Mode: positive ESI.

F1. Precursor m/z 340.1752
very strong [50-100%]: m/z 340.174 [C17H26NO6+ (precursor)], 294.169 [C16H24NO4+ (loss of CH2O2)]
strong [20-50%]: m/z 262.143 [C15H20NO3+ (loss of C2H6O3)], 207.137 [C13H19O2+], 203.106 [C13H15O2+], 175.111 [C12H15O+]
medium [5-20%]: m/z 308.148 [C16H22NO5+ (loss of CH4O)], 295.173, 280.154 [C15H22NO4+ (loss of C2H4O2)], 235.132 [C14H19O3+], 234.148 [C14H20NO2+], 230.117 [C14H16NO2+], 202.122 [C13H16NO+], 179.106 [C11H15O2+], 166.086 [C9H12NO2+], 155.106 [C9H15O2+], 140.070 [C7H10NO2+], 95.085 [C7H11+]
Result: Likely formula C17H25NO6 ([M+H]+, ion C17H26NO6+). Observed at 270 s.

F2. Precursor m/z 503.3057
very strong [50-100%]: m/z 133.085 [C6H13O3+ (piece *CCOCCOCCO)], 89.059 [C4H9O2+ (piece *CCOCCO)]
medium [5-20%]: m/z 177.111 [C8H17O4+ (piece *CCOCCOCCOCCO)], 117.054, 107.070 [C4H11O3+ (piece *OCCOCCO)], 87.043 [C4H7O2+]
weak [0-5%]: m/z 159.064, 149.116, 134.089, 131.070 [C6H11O3+], 130.085, 103.039, 90.062
Result: Neutral formula C22H46O12 ([M+H]+); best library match undecaethylene glycol, SMILES OCCOCCOCCOCCOCCOCCOCCOCCOCCOCCOCCO. No standard was run, so an isomer is possible. Belongs to Organic oxygen compounds / Organooxygen compounds. Observed at 232 s.

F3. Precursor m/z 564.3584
very strong [50-100%]: m/z 133.085 [C6H13O3+], 89.059 [C4H9O2+]
strong [20-50%]: m/z 177.112 [C8H17O4+]
medium [5-20%]: m/z 131.070 [C6H11O3+], 107.070, 87.043 [C4H7O2+]
weak [0-5%]: m/z 221.138 [C10H21O5+], 175.096 [C8H15O4+], 151.096, 130.086
Result: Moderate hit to dodecaethylene glycol, OCCOCCOCCOCCOCCOCCOCCOCCOCCOCCOCCOCCO; C24H50O13 as [M+NH4]+. The formula is firmer than the structure. (Organic oxygen compounds / Organooxygen compounds). Observed at 241 s.

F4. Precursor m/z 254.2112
very strong [50-100%]: m/z 254.210 [C15H28NO2+ (precursor)], 186.148 [C10H20NO2+ (loss of C5H8)], 118.086 [C5H12NO2+]
strong [20-50%]: m/z 101.059 [C5H9O2+], 69.069 [C5H9+]
medium [5-20%]: m/z 222.094, 184.133 [C10H18NO2+ (loss of C5H10)], 182.014, 130.086 [C6H12NO2+]
weak [0-5%]: m/z 236.128, 222.112, 194.117, 180.101, 172.030, 158.014, 116.070 [C5H10NO2+]
Result: The ion is C15H28NO2+. Observed at 297 s.

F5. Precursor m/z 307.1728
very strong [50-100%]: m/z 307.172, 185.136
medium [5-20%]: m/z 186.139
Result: Unknown. Observed at 253 s.

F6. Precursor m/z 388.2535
very strong [50-100%]: m/z 133.085 [C6H13O3+ (piece *CCOCCOCCO)], 89.059 [C4H9O2+ (piece *CCOCCO)]
strong [20-50%]: m/z 177.111 [C8H17O4+ (piece *CCOCCOCCOCCO)]
medium [5-20%]: m/z 371.226 [C16H35O9+ (loss of NH3)], 107.070 [C4H11O3+ (piece *OCCOCCO)]
weak [0-5%]: m/z 327.200 [C14H31O8+ (piece *OCCOCCOCCOCCOCCOCCOCCO)], 283.174, 239.148, 221.137, 151.096, 131.070, 130.086, 87.044
Result: Best structure, with high confidence: Octaethylene glycol, OCCOCCOCCOCCOCCOCCOCCOCCO (C16H34O9, [M+NH4]+). Likely class: Organooxygen compounds. Observed at 192 s.
Chance of each structure for C16H34O9 [M+NH4]+: Octaethylene glycol, OCCOCCOCCOCCOCCOCCOCCOCCO, p=90% | not listed, p=10%

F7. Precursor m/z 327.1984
very strong [50-100%]: m/z 327.197 [C18H31O3S+ (precursor)], 309.187 [C18H29O2S+ (loss of H2O)]
strong [20-50%]: m/z 295.172 [C17H27O2S+ (loss of CH4O)], 277.161 [C17H25OS+ (loss of CH6O2)], 249.166 [C16H25S+ (loss of C2H6O3)], 241.125 [C13H21O2S+ (loss of C5H10O)], 235.151 [C15H23S+ (loss of C3H8O3)], 173.066, 171.050, 141.040
medium [5-20%]: m/z 239.109 [C13H19O2S+ (loss of C5H12O)], 215.179 [C16H23+], 209.099 [C12H17OS+], 201.163 [C15H21+], 181.107, 145.104 [C8H17S+], 141.029, 123.120
Result: The ion is C18H31O3S+. Observed at 273 s.

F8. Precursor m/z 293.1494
very strong [50-100%]: m/z 293.149 [C15H21N2O4+ (precursor)]
medium [5-20%]: m/z 275.137 [C15H19N2O3+ (loss of H2O)], 261.122 [C14H17N2O3+ (loss of CH4O)], 146.081 [C6H12NO3+]
weak [0-5%]: m/z 276.120, 275.101, 265.119, 261.087, 249.158 [C14H21N2O2+ (loss of CO2)], 248.127 [C14H18NO3+ (loss of CH3NO)], 247.146, 247.105 [C13H15N2O3+ (loss of C2H6O)], 234.112 [C13H16NO3+ (loss of C2H5NO)], 233.129, 233.094, 219.113, 124.075 [C7H10NO+], 120.080 [C8H10N+]
Result: The ion is C15H21N2O4+. Observed at 184 s.

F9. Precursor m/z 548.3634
very strong [50-100%]: m/z 133.085 [C6H13O3+], 89.059 [C4H9O2+]
strong [20-50%]: m/z 177.111 [C8H17O4+]
medium [5-20%]: m/z 131.070 [C6H11O3+], 107.070 [C4H11O3+], 87.043 [C4H7O2+]
weak [0-5%]: m/z 221.136, 175.097, 134.089, 130.086, 90.062
Result: Likely formula C24H50O12 ([M+NH4]+, ion C24H54NO12+). Likely class: Organooxygen compounds. Observed at 232 s.
Chance of each structure for C24H50O12 [M+NH4]+: CCOCCOCCOCCOCCOCCOCCOCCOCCOCCOCCOCCO (in silico), p=13% | not listed, p=87%

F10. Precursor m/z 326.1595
very strong [50-100%]: m/z 326.158 [C16H24NO6+ (precursor)]
strong [20-50%]: m/z 266.138 [C14H20NO4+ (loss of C2H4O2)]
medium [5-20%]: m/z 252.122 [C13H18NO4+ (loss of C3H6O2)], 207.101 [C12H15O3+], 88.039 [C3H6NO2+]
weak [0-5%]: m/z 308.184, 308.148 [C16H22NO5+ (loss of H2O)], 294.133 [C15H20NO5+ (loss of CH4O)], 234.111 [C13H16NO3+ (loss of C3H8O3)], 208.028, 206.117 [C12H16NO2+], 202.085, 192.101 [C11H14NO2+], 179.106 [C11H15O2+], 175.075 [C11H11O2+], 165.090 [C10H13O2+], 140.070 [C7H10NO2+], 127.075 [C7H11O2+]
Result: Likely formula C16H23NO6 ([M+H]+, ion C16H24NO6+). Likely class: Carboxylic acids and derivatives. Observed at 191 s.

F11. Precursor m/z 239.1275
very strong [50-100%]: m/z 239.127 [C13H19O4+ (precursor)], 221.116 [C13H17O3+ (loss of H2O)], 197.117 [C11H17O3+ (loss of C2H2O)], 179.106 [C11H15O2+ (loss of C2H4O2)], 137.096 [C9H13O+], 125.096 [C8H13O+]
strong [20-50%]: m/z 211.111, 203.106 [C13H15O2+ (loss of 2 H2O)], 181.085 [C10H13O3+ (loss of C3H6O)], 163.075 [C10H11O2+ (loss of C3H8O2)], 161.095 [C11H13O+ (loss of C2H6O3)], 155.106 [C9H15O2+ (loss of C4H4O2)], 153.091 [C9H13O2+ (loss of C4H6O2)], 139.075 [C8H11O2+], 133.085 [C6H13O3+], 107.085 [C8H11+], 89.059 [C4H9O2+], 85.028 [C4H5O2+]
Result: Likely formula C13H18O4 ([M+H]+, ion C13H19O4+). Observed at 325 s.

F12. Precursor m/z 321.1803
very strong [50-100%]: m/z 289.154 [C16H21N2O3+ (loss of CH4O)]
strong [20-50%]: m/z 272.127 [C16H18NO3+ (loss of CH7NO)], 150.054 [C8H8NO2+]
medium [5-20%]: m/z 304.153 [C17H22NO4+ (loss of NH3)], 244.132 [C15H18NO2+ (loss of C2H7NO2)], 164.070 [C9H10NO2+], 152.070 [C8H10NO2+], 140.106 [C8H14NO+], 138.091 [C8H12NO+], 122.059 [C7H8NO+]
weak [0-5%]: m/z 303.160, 289.113, 276.158, 275.164, 261.109, 243.102, 230.117, 97.064
Result: The ion is C17H25N2O4+. Observed at 358 s.

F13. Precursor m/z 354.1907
very strong [50-100%]: m/z 354.190 [C18H28NO6+ (precursor)], 294.169 [C16H24NO4+ (loss of C2H4O2)]
strong [20-50%]: m/z 262.143 [C15H20NO3+ (loss of C3H8O3)], 88.039 [C3H6NO2+]
medium [5-20%]: m/z 322.164 [C17H24NO5+ (loss of CH4O)], 295.172, 234.148 [C14H20NO2+], 230.117, 207.137 [C13H19O2+], 205.122 [C13H17O2+], 203.106 [C13H15O2+], 202.122 [C13H16NO+], 175.111 [C12H15O+], 166.086 [C9H12NO2+], 155.106 [C9H15O2+], 140.070 [C7H10NO2+], 102.054 [C4H8NO2+], 95.085 [C7H11+]
Result: Likely formula C18H27NO6 ([M+H]+, ion C18H28NO6+). Observed at 291 s.
Chance of each structure for C18H27NO6 [M+H]+: COC(=O)CC1C(C(C)=CC=CC(C)C(=O)OC)CNC1C(=O)OC (in silico), p=14% | not listed, p=86%

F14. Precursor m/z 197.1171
very strong [50-100%]: m/z 197.116 [C11H17O3+ (precursor)], 179.106 [C11H15O2+ (loss of H2O)]
strong [20-50%]: m/z 135.116 [C10H15+ (loss of CH2O3)]
medium [5-20%]: m/z 161.095 [C11H13O+ (loss of 2 H2O)], 133.101 [C10H13+ (loss of CH2O2 + H2O)], 107.085 [C8H11+ (loss of C3H6O3)]
weak [0-5%]: m/z 187.053, 185.038, 169.100, 151.111 [C10H15O+ (loss of CH2O2)], 137.096 [C9H13O+ (loss of C2H4O2)], 137.059 [C8H9O2+ (loss of C3H8O)], 93.069 [C7H9+]
Result: Neutral formula C11H16O3 ([M+H]+); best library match Loliolide, SMILES C1(=O)C=C2C(C)(C)CC(O)CC2(C)O1. Observed at 239 s.

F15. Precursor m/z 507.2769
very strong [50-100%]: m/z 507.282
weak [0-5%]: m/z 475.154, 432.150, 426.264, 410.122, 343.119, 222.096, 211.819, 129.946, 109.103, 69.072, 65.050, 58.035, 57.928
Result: No annotation. Observed at 276 s.

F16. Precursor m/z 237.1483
very strong [50-100%]: m/z 237.147 [C14H21O3+ (precursor)]
medium [5-20%]: m/z 219.137 [C14H19O2+ (loss of H2O)], 181.085 [C10H13O3+ (loss of C4H8)], 159.116 [C12H15+ (loss of C2H6O3)]
weak [0-5%]: m/z 209.132, 209.095, 205.085, 205.049, 201.127 [C14H17O+ (loss of 2 H2O)], 191.142 [C13H19O+ (loss of CH2O2)], 191.106 [C12H15O2+ (loss of C2H6O)], 177.127 [C12H17O+ (loss of C2H4O2)], 177.090 [C11H13O2+ (loss of C3H8O)], 163.075 [C10H11O2+ (loss of C4H10O)], 153.090 [C9H13O2+ (loss of C5H8O)], 149.096 [C10H13O+ (loss of C4H8O2)], 137.059 [C8H9O2+], 135.080 [C9H11O+]
Result: The ion is C14H21O3+. Observed at 350 s.

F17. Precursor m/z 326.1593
very strong [50-100%]: m/z 326.159 [C16H24NO6+ (precursor)], 280.153 [C15H22NO4+ (loss of CH2O2)]
strong [20-50%]: m/z 266.138 [C14H20NO4+ (loss of C2H4O2)], 248.127 [C14H18NO3+ (loss of C2H6O3)], 203.106 [C13H15O2+]
medium [5-20%]: m/z 308.148 [C16H22NO5+ (loss of H2O)], 294.132 [C15H20NO5+ (loss of CH4O)], 281.156, 230.117 [C14H16NO2+ (loss of C2H8O4)], 221.116 [C13H17O3+], 220.132 [C13H18NO2+], 202.122 [C13H16NO+], 193.122 [C12H17O2+], 175.111 [C12H15O+], 161.095 [C11H13O+], 155.106 [C9H15O2+], 95.085 [C7H11+], 74.023 [C2H4NO2+]
Result: Likely formula C16H23NO6 ([M+H]+, ion C16H24NO6+). Likely class: Carboxylic acids and derivatives. Observed at 227 s.

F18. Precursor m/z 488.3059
very strong [50-100%]: m/z 117.054 [C5H9O3+]
strong [20-50%]: m/z 470.189, 456.170, 133.086 [C6H13O3+], 89.059 [C4H9O2+]
medium [5-20%]: m/z 291.039, 226.876, 219.027, 198.205, 177.112 [C8H17O4+], 124.956
Result: Likely formula C21H42O11 ([M+NH4]+, ion C21H46NO11+). Likely class: Carboxylic acids and derivatives. Observed at 248 s.
Chance of each structure for C21H42O11 [M+NH4]+: CCOCCOCCOCCOCCOCCOCCOCCOCCOCC(=O)OC, p=40% | CCOC(=O)CCOCCOCCOCCOCCOCCOCCOCCOCCO, p=25% | not listed, p=35%

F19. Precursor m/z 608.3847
very strong [50-100%]: m/z 133.085 [C6H13O3+], 89.059 [C4H9O2+]
strong [20-50%]: m/z 177.112 [C8H17O4+]
medium [5-20%]: m/z 131.070, 107.070, 87.044 [C4H7O2+]
weak [0-5%]: m/z 175.096, 151.096, 130.086
Result: Level 3: C26H54O14 | [M+NH4]+ | HO-PEG13-OH or isomer | OCCOCCOCCOCCOCCOCCOCCOCCOCCOCCOCCOCCOCCO. Observed at 249 s.

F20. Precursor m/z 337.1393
very strong [50-100%]: m/z 337.138 [C16H21N2O6+ (precursor)]
strong [20-50%]: m/z 305.112 [C15H17N2O5+ (loss of CH4O)]
medium [5-20%]: m/z 319.164, 319.128 [C16H19N2O5+ (loss of H2O)], 305.148, 277.117 [C14H17N2O4+ (loss of C2H4O2)], 190.107 [C8H16NO4+]
weak [0-5%]: m/z 320.147, 320.111 [C16H18NO6+ (loss of NH3)], 319.091, 301.118 [C16H17N2O4+ (loss of 2 H2O)], 293.149 [C15H21N2O4+ (loss of CO2)], 292.117 [C15H18NO5+ (loss of CH3NO)], 291.133 [C15H19N2O4+ (loss of CH2O2)], 287.101 [C15H15N2O4+ (loss of CH6O2)], 263.140, 263.104, 120.080 [C8H10N+]
Result: Tentative composition C16H21N2O6+. Observed at 186 s.

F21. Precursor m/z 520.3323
very strong [50-100%]: m/z 133.085 [C6H13O3+ (piece *CCOCCOCCO)], 89.059 [C4H9O2+ (piece *CCOCCO)]
strong [20-50%]: m/z 177.111 [C8H17O4+ (piece *CCOCCOCCOCCO)]
medium [5-20%]: m/z 107.070, 87.044 [C4H7O2+]
weak [0-5%]: m/z 283.175, 221.138 [C10H21O5+ (piece *CCOCCOCCOCCOCCO)], 175.096 [C8H15O4+], 131.070 [C6H11O3+], 130.086
Result: [M+NH4]+ of undecaethylene glycol (C22H46O12); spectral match. OCCOCCOCCOCCOCCOCCOCCOCCOCCOCCOCCO. Observed at 232 s.

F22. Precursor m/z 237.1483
very strong [50-100%]: m/z 237.148 [C14H21O3+ (precursor)]
medium [5-20%]: m/z 219.137 [C14H19O2+ (loss of H2O)], 181.085 [C10H13O3+ (loss of C4H8)], 177.127 [C12H17O+ (loss of C2H4O2)], 159.116 [C12H15+ (loss of C2H6O3)]
weak [0-5%]: m/z 222.103, 209.131, 209.096, 201.126 [C14H17O+ (loss of 2 H2O)], 191.142 [C13H19O+ (loss of CH2O2)], 177.090 [C11H13O2+ (loss of C3H8O)], 177.054, 173.132 [C13H17+ (loss of CH2O2 + H2O)], 163.075 [C10H11O2+ (loss of C4H10O)], 161.096 [C11H13O+ (loss of C3H8O2)], 149.096 [C10H13O+ (loss of C4H8O2)], 139.074 [C8H11O2+ (loss of C6H10O)], 135.080 [C9H11O+]
Result: The ion is C14H21O3+. Observed at 324 s.

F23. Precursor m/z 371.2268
very strong [50-100%]: m/z 133.085 [C6H13O3+], 89.059 [C4H9O2+]
medium [5-20%]: m/z 177.111 [C8H17O4+], 134.089, 107.070 [C4H11O3+], 90.062
weak [0-5%]: m/z 178.115, 151.096, 130.086, 87.044 [C4H7O2+]
Result: The ion is C16H35O9+. Observed at 193 s.

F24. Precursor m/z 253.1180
very strong [50-100%]: m/z 253.118 [C12H17N2O4+ (precursor)]
medium [5-20%]: m/z 221.092 [C11H13N2O3+ (loss of CH4O)], 161.071 [C9H9N2O+ (loss of C3H8O3)]
weak [0-5%]: m/z 222.095, 194.104 [C10H14N2O2+•], 193.097 [C10H13N2O2+ (loss of C2H4O2)], 189.065 [C10H9N2O2+ (loss of C2H8O2)]
Result: Likely formula C12H16N2O4 ([M+H]+, ion C12H17N2O4+). Observed at 298 s.
Chance of each structure for C12H16N2O4 [M+H]+: COC(=O)Nc1cc(C)c(NC(=O)OC)cc1C (in silico), p=11% | methyl 3-[5-(3-methoxy-3-oxopropyl)pyrazin-2-yl]propanoate, COC(=O)CCc1cnc(CCC(=O)OC)cn1, p=7% | COC(=O)CCc1cnc(CCC(=O)OC)nc1, p=3% | not listed, p=79%

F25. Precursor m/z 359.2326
very strong [50-100%]: m/z 359.233 [C21H31N2O3+ (precursor)]
strong [20-50%]: m/z 205.133 [C12H17N2O+]
medium [5-20%]: m/z 164.106 [C10H14NO+], 135.080 [C9H11O+]
weak [0-5%]: m/z 342.202, 341.220 [C21H29N2O2+ (loss of H2O)], 196.132 [C11H18NO2+], 161.095 [C11H13O+], 133.100 [C10H13+], 107.084 [C8H11+]
Result: Likely formula C21H30N2O3 ([M+H]+, ion C21H31N2O3+). Observed at 281 s.

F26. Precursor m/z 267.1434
very strong [50-100%]: m/z 117.054 [C5H9O3+]
medium [5-20%]: m/z 133.085 [C6H13O3+], 89.059 [C4H9O2+]
weak [0-5%]: m/z 249.128, 161.080, 131.070, 121.085, 59.049 [C3H7O+]
Result: Likely formula C11H22O7 ([M+H]+, ion C11H23O7+). Observed at 182 s.
Chance of each structure for C11H22O7 [M+H]+: COC(=O)COCCOCCOCCOCCO, p=37% | not listed, p=63%

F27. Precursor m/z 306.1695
very strong [50-100%]: m/z 306.169 [C17H24NO4+ (precursor)]
medium [5-20%]: m/z 288.159 [C17H22NO3+ (loss of H2O)], 274.143 [C16H20NO3+ (loss of CH4O)]
weak [0-5%]: m/z 274.107, 260.163 [C16H22NO2+ (loss of CH2O2)], 256.132 [C16H18NO2+ (loss of CH6O2)], 228.138, 96.080 [C6H10N+]
Result: Likely formula C17H23NO4 ([M+H]+, ion C17H24NO4+). Observed at 191 s.
Chance of each structure for C17H23NO4 [M+H]+: COC1CC=C2CCN3CCCC4(O)COC(=O)C=C4C23C1, p=21% | COC1CC=C2CCN3CCCC4(CO)OC(=O)C=C4C23C1, p=6% | CCC1=CC2CC3(OC(=O)C=C13)C1CCC(C(OC)OC)N21, p=4% | COC(=O)CCC1CC2=CC(=O)OC23CC1N1CCCCC13 (in silico), p=3% | not listed, p=66%

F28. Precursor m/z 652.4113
very strong [50-100%]: m/z 133.086 [C6H13O3+], 89.059 [C4H9O2+]
strong [20-50%]: m/z 177.112 [C8H17O4+]
medium [5-20%]: m/z 131.070 [C6H11O3+], 107.070, 87.044 [C4H7O2+]
weak [0-5%]: m/z 175.096 [C8H15O4+], 151.096, 149.117, 130.086, 117.091 [C6H13O2+]
Result: Level 3: C28H58O15 | [M+NH4]+ | HO-PEG14-OH or isomer | OCCOCCOCCOCCOCCOCCOCCOCCOCCOCCOCCOCCOCCOCCO. Observed at 258 s.

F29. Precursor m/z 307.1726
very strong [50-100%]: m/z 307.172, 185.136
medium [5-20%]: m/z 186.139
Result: Unassigned. Observed at 251 s.

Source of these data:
Source given for the study: environmental samples
Mass spectrometer: LTQ Orbitrap Elite
Material: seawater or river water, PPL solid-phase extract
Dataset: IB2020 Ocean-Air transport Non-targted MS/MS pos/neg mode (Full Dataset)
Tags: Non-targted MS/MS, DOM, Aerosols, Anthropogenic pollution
